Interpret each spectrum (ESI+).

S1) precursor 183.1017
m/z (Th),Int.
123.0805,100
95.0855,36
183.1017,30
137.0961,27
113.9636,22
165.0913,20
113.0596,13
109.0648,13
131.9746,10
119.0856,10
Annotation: Ion C10H15O3+, likely [M+H]+ of C10H14O3; structure open. Observed at 14.1 min.
Fragment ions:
  183.1017 C10H15O3+ (precursor)
  165.0913 C10H13O2+
  137.0961 C9H13O+
  123.0805 C8H11O+
  119.0856 C9H11+
  113.0596 C6H9O2+
  109.0648 C7H9O+
  95.0855 C7H11+

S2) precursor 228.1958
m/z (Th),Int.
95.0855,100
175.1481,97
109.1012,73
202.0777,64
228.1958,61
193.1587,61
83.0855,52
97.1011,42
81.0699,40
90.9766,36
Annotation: Composition C13H26NO2+; not identified further. Observed at 14.2 min.
Fragment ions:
  228.1958 C13H26NO2+ (precursor)
  193.1587 C13H21O+
  175.1481 C13H19+
  109.1012 C8H13+
  97.1011 C7H13+
  95.0855 C7H11+
  83.0855 C6H11+
  81.0699 C6H9+

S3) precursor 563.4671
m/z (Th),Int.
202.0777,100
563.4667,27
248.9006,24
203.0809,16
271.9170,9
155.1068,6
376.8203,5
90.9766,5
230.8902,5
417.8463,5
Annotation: Unknown. Observed at 14.2 min.

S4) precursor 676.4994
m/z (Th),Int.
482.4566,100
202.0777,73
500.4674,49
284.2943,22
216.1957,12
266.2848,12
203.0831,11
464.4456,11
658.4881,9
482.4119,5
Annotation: Ion C36H70NO10+, likely [M+H]+ of C36H69NO10; structure open. Observed at 14.3 min.
Possible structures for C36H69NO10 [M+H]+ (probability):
  0.22 CCCCCCCCCCCCCCCC(O)C(COC1OC(C(=O)O)C(O)C(O)C1O)NC(=O)C(O)CCCCCCCCCC (in silico)
  0.78 none of these
Fragment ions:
  658.4881 C36H68NO9+
  500.4674 C30H62NO4+
  482.4566 C30H60NO3+
  464.4456 C30H58NO2+
  284.2943 C18H38NO+
  266.2848 C18H36N+
  216.1957 C12H26NO2+

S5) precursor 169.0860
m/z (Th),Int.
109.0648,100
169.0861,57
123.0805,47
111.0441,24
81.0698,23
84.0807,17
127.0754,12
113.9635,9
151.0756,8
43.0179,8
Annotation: Formula C9H12O3 ([M+H]+), rings plus double bonds: 4. No structure assigned. Observed at 14.3 min.
Fragment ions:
  169.0861 C9H13O3+ (precursor)
  151.0756 C9H11O2+
  127.0754 C7H11O2+
  123.0805 C8H11O+
  111.0441 C6H7O2+
  109.0648 C7H9O+
  81.0698 C6H9+
  43.0179 C2H3O+

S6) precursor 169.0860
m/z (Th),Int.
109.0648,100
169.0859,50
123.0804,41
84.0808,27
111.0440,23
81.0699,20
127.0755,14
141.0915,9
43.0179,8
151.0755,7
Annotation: C9H13O3+ fits the precursor and fragments; [M+H]+ of C9H12O3. Structure not assigned. Observed at 14.4 min.
Fragment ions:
  169.0859 C9H13O3+ (precursor)
  151.0755 C9H11O2+
  141.0915 C8H13O2+
  127.0755 C7H11O2+
  123.0804 C8H11O+
  111.0440 C6H7O2+
  109.0648 C7H9O+
  81.0699 C6H9+
  43.0179 C2H3O+

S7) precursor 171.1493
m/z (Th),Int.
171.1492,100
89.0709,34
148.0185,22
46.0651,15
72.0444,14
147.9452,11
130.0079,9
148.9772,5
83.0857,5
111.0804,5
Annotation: Ion C9H19N2O+, likely [M+H]+ of C9H18N2O; structure open. Observed at 14.5 min.
Possible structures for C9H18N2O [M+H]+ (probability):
  0.44 3-Cyclohexyl-1,1-dimethylurea, CN(C)C(=O)NC1CCCCC1
  0.56 none of these
Fragment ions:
  171.1492 C9H19N2O+ (precursor)
  111.0804 C7H11O+
  89.0709 C3H9N2O+
  83.0857 C6H11+
  72.0444 C3H6NO+
  46.0651 C2H8N+

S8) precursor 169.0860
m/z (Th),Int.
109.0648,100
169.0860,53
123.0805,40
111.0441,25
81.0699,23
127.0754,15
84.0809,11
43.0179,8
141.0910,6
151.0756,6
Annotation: C9H13O3+ fits the precursor and fragments; [M+H]+ of C9H12O3. Structure not assigned. Observed at 14.5 min.
Fragment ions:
  169.0860 C9H13O3+ (precursor)
  151.0756 C9H11O2+
  141.0910 C8H13O2+
  127.0754 C7H11O2+
  123.0805 C8H11O+
  111.0441 C6H7O2+
  109.0648 C7H9O+
  81.0699 C6H9+
  43.0179 C2H3O+

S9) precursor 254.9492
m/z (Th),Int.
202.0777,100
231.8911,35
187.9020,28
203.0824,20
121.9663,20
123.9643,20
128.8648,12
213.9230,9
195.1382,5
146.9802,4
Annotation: No annotation. Observed at 14.5 min.

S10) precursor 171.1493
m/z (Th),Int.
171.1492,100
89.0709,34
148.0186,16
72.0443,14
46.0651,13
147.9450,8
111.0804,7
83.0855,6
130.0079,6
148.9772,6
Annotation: Ion C9H19N2O+, likely [M+H]+ of C9H18N2O; structure open. Observed at 14.6 min.
Possible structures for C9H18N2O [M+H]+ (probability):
  0.44 3-Cyclohexyl-1,1-dimethylurea, CN(C)C(=O)NC1CCCCC1
  0.56 none of these
Fragment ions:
  171.1492 C9H19N2O+ (precursor)
  111.0804 C7H11O+
  89.0709 C3H9N2O+
  83.0855 C6H11+
  72.0443 C3H6NO+
  46.0651 C2H8N+

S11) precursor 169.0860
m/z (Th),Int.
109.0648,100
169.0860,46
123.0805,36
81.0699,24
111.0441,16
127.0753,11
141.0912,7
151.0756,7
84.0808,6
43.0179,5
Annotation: Ion C9H13O3+, likely [M+H]+ of C9H12O3; structure open. Observed at 14.6 min.
Possible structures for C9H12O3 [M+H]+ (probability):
  0.14 3-methyl-2-(3-oxobutyl)-2H-furan-5-one, CC(=O)CCC1OC(=O)C=C1C
  0.14 3,5-dimethyl-5-(2-oxopropyl)furan-2-one, CC(=O)CC1(C)C=C(C)C(=O)O1
  0.05 CC(=O)CCC1=C(C)COC1=O (in silico)
  0.67 none of these
Fragment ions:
  169.0860 C9H13O3+ (precursor)
  151.0756 C9H11O2+
  141.0912 C8H13O2+
  127.0753 C7H11O2+
  123.0805 C8H11O+
  111.0441 C6H7O2+
  109.0648 C7H9O+
  81.0699 C6H9+
  43.0179 C2H3O+

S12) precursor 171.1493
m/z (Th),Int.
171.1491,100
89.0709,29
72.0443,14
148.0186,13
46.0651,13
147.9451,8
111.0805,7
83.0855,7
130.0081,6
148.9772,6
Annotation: Ion C9H19N2O+, likely [M+H]+ of C9H18N2O; structure open. Observed at 14.7 min.
Possible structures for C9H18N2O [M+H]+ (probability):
  0.44 3-Cyclohexyl-1,1-dimethylurea, CN(C)C(=O)NC1CCCCC1
  0.56 none of these
Fragment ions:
  171.1491 C9H19N2O+ (precursor)
  111.0805 C7H11O+
  89.0709 C3H9N2O+
  83.0855 C6H11+
  72.0443 C3H6NO+
  46.0651 C2H8N+

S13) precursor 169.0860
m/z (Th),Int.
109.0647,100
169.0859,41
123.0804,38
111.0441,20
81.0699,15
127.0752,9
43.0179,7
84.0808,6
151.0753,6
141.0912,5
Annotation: Ion C9H13O3+, likely [M+H]+ of C9H12O3; structure open. Observed at 14.7 min.
Possible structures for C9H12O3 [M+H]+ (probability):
  0.14 3-methyl-2-(3-oxobutyl)-2H-furan-5-one, CC(=O)CCC1OC(=O)C=C1C
  0.14 3,5-dimethyl-5-(2-oxopropyl)furan-2-one, CC(=O)CC1(C)C=C(C)C(=O)O1
  0.05 CC(=O)CCC1=C(C)COC1=O (in silico)
  0.67 none of these
Fragment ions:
  169.0859 C9H13O3+ (precursor)
  151.0753 C9H11O2+
  141.0912 C8H13O2+
  127.0752 C7H11O2+
  123.0804 C8H11O+
  111.0441 C6H7O2+
  109.0647 C7H9O+
  81.0699 C6H9+
  43.0179 C2H3O+

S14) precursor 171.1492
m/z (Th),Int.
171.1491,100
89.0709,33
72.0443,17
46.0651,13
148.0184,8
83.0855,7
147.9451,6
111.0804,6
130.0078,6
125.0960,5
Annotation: Ion C9H19N2O+, likely [M+H]+ of C9H18N2O; structure open. Observed at 14.8 min.
Possible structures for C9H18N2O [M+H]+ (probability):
  0.44 3-Cyclohexyl-1,1-dimethylurea, CN(C)C(=O)NC1CCCCC1
  0.56 none of these
Fragment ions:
  171.1491 C9H19N2O+ (precursor)
  125.0960 C8H13O+
  111.0804 C7H11O+
  89.0709 C3H9N2O+
  83.0855 C6H11+
  72.0443 C3H6NO+
  46.0651 C2H8N+

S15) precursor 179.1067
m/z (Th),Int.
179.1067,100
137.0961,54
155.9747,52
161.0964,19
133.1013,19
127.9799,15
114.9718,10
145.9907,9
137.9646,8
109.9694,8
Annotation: Composition C11H15O2+; not identified further. Observed at 14.8 min.
Fragment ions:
  179.1067 C11H15O2+ (precursor)
  161.0964 C11H13O+
  137.0961 C9H13O+
  133.1013 C10H13+

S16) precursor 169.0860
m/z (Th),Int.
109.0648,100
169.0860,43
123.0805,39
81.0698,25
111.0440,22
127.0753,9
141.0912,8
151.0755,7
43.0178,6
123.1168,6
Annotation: Ion C9H13O3+, likely [M+H]+ of C9H12O3; structure open. Observed at 14.8 min.
Possible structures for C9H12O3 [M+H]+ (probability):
  0.14 3-methyl-2-(3-oxobutyl)-2H-furan-5-one, CC(=O)CCC1OC(=O)C=C1C
  0.14 3,5-dimethyl-5-(2-oxopropyl)furan-2-one, CC(=O)CC1(C)C=C(C)C(=O)O1
  0.05 CC(=O)CCC1=C(C)COC1=O (in silico)
  0.67 none of these
Fragment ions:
  169.0860 C9H13O3+ (precursor)
  151.0755 C9H11O2+
  141.0912 C8H13O2+
  127.0753 C7H11O2+
  123.0805 C8H11O+
  111.0440 C6H7O2+
  109.0648 C7H9O+
  81.0698 C6H9+
  43.0178 C2H3O+

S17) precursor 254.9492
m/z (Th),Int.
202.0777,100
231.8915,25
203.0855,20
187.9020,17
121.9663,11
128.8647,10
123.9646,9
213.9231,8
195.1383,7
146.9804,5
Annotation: No confident match or formula. Observed at 14.8 min.

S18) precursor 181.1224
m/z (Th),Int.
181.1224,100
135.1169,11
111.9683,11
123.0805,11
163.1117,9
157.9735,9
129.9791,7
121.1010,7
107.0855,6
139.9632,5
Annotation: Composition C11H17O2+; not identified further. Observed at 14.9 min.
Possible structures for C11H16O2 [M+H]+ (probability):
  0.34 Dihydroactinidiolide, CC1(C)CCCC2(C)OC(=O)C=C12
  0.66 none of these
Fragment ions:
  181.1224 C11H17O2+ (precursor)
  163.1117 C11H15O+
  135.1169 C10H15+
  123.0805 C8H11O+
  121.1010 C9H13+
  107.0855 C8H11+

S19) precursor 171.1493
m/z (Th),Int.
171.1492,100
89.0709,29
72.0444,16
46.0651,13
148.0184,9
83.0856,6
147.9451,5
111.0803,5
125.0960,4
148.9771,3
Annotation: Ion C9H19N2O+, likely [M+H]+ of C9H18N2O; structure open. Observed at 14.9 min.
Possible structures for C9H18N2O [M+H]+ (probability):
  0.45 3-Cyclohexyl-1,1-dimethylurea, CN(C)C(=O)NC1CCCCC1
  0.55 none of these
Fragment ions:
  171.1492 C9H19N2O+ (precursor)
  125.0960 C8H13O+
  111.0803 C7H11O+
  89.0709 C3H9N2O+
  83.0856 C6H11+
  72.0444 C3H6NO+
  46.0651 C2H8N+

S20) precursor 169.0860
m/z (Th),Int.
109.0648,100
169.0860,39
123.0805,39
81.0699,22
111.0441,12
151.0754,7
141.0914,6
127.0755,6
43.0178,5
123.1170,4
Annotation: Ion C9H13O3+, likely [M+H]+ of C9H12O3; structure open. Observed at 14.9 min.
Possible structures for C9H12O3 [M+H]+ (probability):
  0.14 3-methyl-2-(3-oxobutyl)-2H-furan-5-one, CC(=O)CCC1OC(=O)C=C1C
  0.14 3,5-dimethyl-5-(2-oxopropyl)furan-2-one, CC(=O)CC1(C)C=C(C)C(=O)O1
  0.05 CC(=O)CCC1=C(C)COC1=O (in silico)
  0.67 none of these
Fragment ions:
  169.0860 C9H13O3+ (precursor)
  151.0754 C9H11O2+
  141.0914 C8H13O2+
  127.0755 C7H11O2+
  123.0805 C8H11O+
  111.0441 C6H7O2+
  109.0648 C7H9O+
  81.0699 C6H9+
  43.0178 C2H3O+

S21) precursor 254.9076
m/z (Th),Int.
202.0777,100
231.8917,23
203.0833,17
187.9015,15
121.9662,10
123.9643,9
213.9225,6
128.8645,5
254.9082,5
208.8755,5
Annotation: Unknown. Observed at 15.0 min.

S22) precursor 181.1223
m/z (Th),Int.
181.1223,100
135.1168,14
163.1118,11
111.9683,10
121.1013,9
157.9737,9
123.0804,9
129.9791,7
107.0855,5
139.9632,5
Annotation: Composition C11H17O2+; not identified further. Observed at 15.0 min.
Possible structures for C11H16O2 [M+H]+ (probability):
  0.34 Dihydroactinidiolide, CC1(C)CCCC2(C)OC(=O)C=C12
  0.66 none of these
Fragment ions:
  181.1223 C11H17O2+ (precursor)
  163.1118 C11H15O+
  135.1168 C10H15+
  123.0804 C8H11O+
  121.1013 C9H13+
  107.0855 C8H11+

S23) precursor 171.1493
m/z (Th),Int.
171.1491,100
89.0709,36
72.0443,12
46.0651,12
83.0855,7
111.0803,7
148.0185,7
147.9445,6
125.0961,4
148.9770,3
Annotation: Ion C9H19N2O+, likely [M+H]+ of C9H18N2O; structure open. Observed at 15.0 min.
Possible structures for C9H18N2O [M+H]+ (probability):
  0.45 3-Cyclohexyl-1,1-dimethylurea, CN(C)C(=O)NC1CCCCC1
  0.55 none of these
Fragment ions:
  171.1491 C9H19N2O+ (precursor)
  125.0961 C8H13O+
  111.0803 C7H11O+
  89.0709 C3H9N2O+
  83.0855 C6H11+
  72.0443 C3H6NO+
  46.0651 C2H8N+

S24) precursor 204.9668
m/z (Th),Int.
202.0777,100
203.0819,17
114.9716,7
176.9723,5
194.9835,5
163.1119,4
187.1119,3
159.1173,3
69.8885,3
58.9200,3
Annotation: Unassigned. Observed at 15.0 min.

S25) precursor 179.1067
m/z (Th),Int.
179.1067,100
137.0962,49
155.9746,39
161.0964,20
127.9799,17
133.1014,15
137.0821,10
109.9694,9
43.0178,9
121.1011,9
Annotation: Composition C11H15O2+; not identified further. Observed at 15.0 min.
Fragment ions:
  179.1067 C11H15O2+ (precursor)
  161.0964 C11H13O+
  137.0962 C9H13O+
  133.1014 C10H13+
  121.1011 C9H13+
  43.0178 C2H3O+

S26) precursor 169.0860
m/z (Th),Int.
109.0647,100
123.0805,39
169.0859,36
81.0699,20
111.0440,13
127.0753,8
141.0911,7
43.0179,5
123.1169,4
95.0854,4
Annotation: Composition C9H13O3+; not identified further. Observed at 15.0 min.
Fragment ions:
  169.0859 C9H13O3+ (precursor)
  141.0911 C8H13O2+
  127.0753 C7H11O2+
  123.0805 C8H11O+
  111.0440 C6H7O2+
  109.0647 C7H9O+
  81.0699 C6H9+
  43.0179 C2H3O+

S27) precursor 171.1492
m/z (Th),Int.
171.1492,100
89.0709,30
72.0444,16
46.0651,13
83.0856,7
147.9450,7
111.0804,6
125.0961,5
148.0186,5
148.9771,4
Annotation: Ion C9H19N2O+, likely [M+H]+ of C9H18N2O; structure open. Observed at 15.1 min.
Possible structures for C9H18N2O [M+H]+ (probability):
  0.44 3-Cyclohexyl-1,1-dimethylurea, CN(C)C(=O)NC1CCCCC1
  0.56 none of these
Fragment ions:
  171.1492 C9H19N2O+ (precursor)
  125.0961 C8H13O+
  111.0804 C7H11O+
  89.0709 C3H9N2O+
  83.0856 C6H11+
  72.0444 C3H6NO+
  46.0651 C2H8N+

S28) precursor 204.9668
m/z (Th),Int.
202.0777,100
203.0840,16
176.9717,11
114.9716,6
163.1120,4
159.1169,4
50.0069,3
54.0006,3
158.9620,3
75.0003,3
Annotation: Unknown. Observed at 15.1 min.

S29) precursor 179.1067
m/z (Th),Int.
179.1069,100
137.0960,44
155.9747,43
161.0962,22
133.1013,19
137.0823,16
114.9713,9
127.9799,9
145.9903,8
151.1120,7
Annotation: Composition C11H15O2+; not identified further. Observed at 15.1 min.
Fragment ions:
  179.1069 C11H15O2+ (precursor)
  161.0962 C11H13O+
  151.1120 C10H15O+
  137.0960 C9H13O+
  133.1013 C10H13+

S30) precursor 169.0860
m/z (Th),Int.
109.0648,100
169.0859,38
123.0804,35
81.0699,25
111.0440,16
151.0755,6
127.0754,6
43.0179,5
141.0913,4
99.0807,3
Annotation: Composition C9H13O3+; not identified further. Observed at 15.1 min.
Fragment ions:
  169.0859 C9H13O3+ (precursor)
  151.0755 C9H11O2+
  127.0754 C7H11O2+
  123.0804 C8H11O+
  111.0440 C6H7O2+
  109.0648 C7H9O+
  81.0699 C6H9+
  43.0179 C2H3O+

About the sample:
Listed for the study as a whole: Synechococcus, environmental samples
Instrument: Orbitrap Exploris 480
Material: algal extract only
Method: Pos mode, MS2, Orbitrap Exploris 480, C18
Project: DOM Interlab Ring Trial LCMS - Lab 26
Tags: LCMS, DOM, Algal, Interlab
MassIVE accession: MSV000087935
